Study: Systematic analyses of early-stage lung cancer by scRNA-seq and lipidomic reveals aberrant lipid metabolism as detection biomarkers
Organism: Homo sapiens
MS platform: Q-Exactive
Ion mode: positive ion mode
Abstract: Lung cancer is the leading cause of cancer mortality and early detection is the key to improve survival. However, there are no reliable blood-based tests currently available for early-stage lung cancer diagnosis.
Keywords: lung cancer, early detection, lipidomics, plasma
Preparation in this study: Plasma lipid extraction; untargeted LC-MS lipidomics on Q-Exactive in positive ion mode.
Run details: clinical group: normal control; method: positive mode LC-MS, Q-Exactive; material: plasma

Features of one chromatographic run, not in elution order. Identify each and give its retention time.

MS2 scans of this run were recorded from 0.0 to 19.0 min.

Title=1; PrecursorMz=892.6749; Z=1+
[86.097, 1979] C5H12N+;
[88.113, 857] C5H14N+;
[104.108, 193];
[125.000, 1056] C2H6O4P+;
[146.982, 103];
[184.074, 9999];
[185.078, 376];
[652.603, 278];
[835.654, 257];
[892.682, 892] C52H95NO8P+ (precursor)
Call: PC 44:5, C52H94NO8P, [M+H]+; phosphatidylcholine by its class-specific fragments. Observed at 13.99 min.

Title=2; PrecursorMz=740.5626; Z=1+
[60.082, 270];
[71.074, 168];
[86.097, 1699] C5H12N+;
[104.108, 218];
[125.000, 917] C2H6O4P+;
[184.074, 9999];
[185.077, 249];
[599.505, 237];
[740.559, 1063] C42H79NO7P+ (precursor)
Call: ether phosphatidylcholine; PC O-34:4; C42H78NO7P; [M+H]+. Only the total of carbons and double bonds is known. Observed at 12.29 min.

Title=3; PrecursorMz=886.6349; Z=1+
[71.074, 251];
[71.086, 330];
[79.055, 189];
[85.102, 215];
[86.097, 3169] C5H12N+;
[87.101, 142];
[88.112, 220];
[91.931, 193];
[95.086, 270];
[102.128, 287];
[104.108, 188];
[125.000, 787];
[146.982, 2815] C2H5NaO4P+;
[163.938, 170];
[184.074, 9999];
[185.077, 763];
[230.934, 147];
[332.277, 154];
[454.273, 157];
[703.563, 629];
[759.520, 259];
[818.607, 1048];
[819.610, 554];
[827.541, 358];
[886.631, 2536] C50H90NNaO8P+ (precursor)
Call: Composition C50H90NNaO8P+; not identified further. Likely class: Glycerophospholipids. This ion alone may not settle the call. (p = 0.96). Observed at 13.44 min.

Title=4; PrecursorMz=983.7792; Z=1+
[69.071, 3945] C5H9+;
[71.086, 3610] C5H11+;
[79.055, 1503] C6H7+;
[81.071, 7612] C6H9+;
[83.086, 3942] C6H11+;
[85.102, 3000] C6H13+;
[88.113, 8471] C5H14N+;
[91.055, 1218] C7H7+;
[91.931, 2949];
[93.070, 2846] C7H9+;
[95.086, 9999] C7H11+;
[97.102, 1385] C7H13+;
[105.071, 1131] C8H9+;
[109.102, 4770] C8H13+;
[119.086, 1170] C9H11+;
[121.102, 1106] C9H13+;
[123.117, 2822] C9H15+;
[133.102, 1317] C10H13+;
[159.117, 1561] C12H15+;
[257.191, 1247] C18H25O+;
[551.506, 6445] C35H67O4+;
[552.514, 1319];
[615.478, 1274];
[643.509, 1474];
[709.409, 2622];
[710.412, 1141];
[711.419, 5483];
[825.700, 1237]
Call: Composition C63H103N2O6+; not identified further. This ion alone may not settle the call. (p = 0.97). Observed at 15.36 min.

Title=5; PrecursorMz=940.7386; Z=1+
[67.055, 7543] C5H7+;
[69.071, 2269] C5H9+;
[79.055, 8007] C6H7+;
[81.071, 9413] C6H9+;
[88.113, 2536];
[91.055, 7211] C7H7+;
[93.071, 8661] C7H9+;
[95.086, 6850] C7H11+;
[102.128, 9999];
[105.070, 5117] C8H9+;
[107.086, 3896] C8H11+;
[109.102, 3923] C8H13+;
[117.070, 3203] C9H9+;
[119.086, 4738] C9H11+;
[121.102, 4240] C9H13+;
[129.071, 1950] C10H9+;
[131.086, 5092] C10H11+;
[133.102, 2768] C10H13+;
[135.117, 2304] C10H15+;
[145.102, 2863] C11H13+;
[147.117, 2279] C11H15+;
[159.117, 1977] C12H15+;
[161.133, 2330] C12H17+;
[335.258, 2015] C21H35O3+;
[595.472, 6367] C39H63O4+;
[621.490, 3115] C41H65O4+;
[645.487, 3003] C43H65O4+;
[905.717, 2091]
Call: Composition C61H98NO6+; not identified further. Likely class: Glycerolipids. (p = 1.00). Observed at 15.07 min.

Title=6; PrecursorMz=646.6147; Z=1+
[55.055, 169];
[56.050, 155];
[67.055, 433] C5H7+;
[69.071, 242];
[70.066, 203];
[79.055, 337];
[81.071, 554] C6H9+;
[82.066, 1250] C5H8N+;
[83.086, 175];
[91.932, 241];
[93.071, 245];
[94.066, 154];
[95.086, 511] C7H11+;
[96.081, 320];
[107.086, 170];
[109.102, 232];
[121.101, 170];
[250.254, 498] C17H32N+;
[252.269, 156];
[262.253, 9999] C18H32N+;
[263.257, 1254];
[264.269, 1789] C18H34N+;
[280.264, 928] C18H34NO+;
[282.280, 166];
[610.590, 314];
[611.593, 146];
[628.604, 2010] C42H78NO2+ (loss of H2O);
[629.609, 776]
Call: C42H80NO3+; most likely C42H79NO3 as [M+H]+. No structure assigned. Likely class: Sphingolipids. (p = 0.94). Observed at 14.09 min.
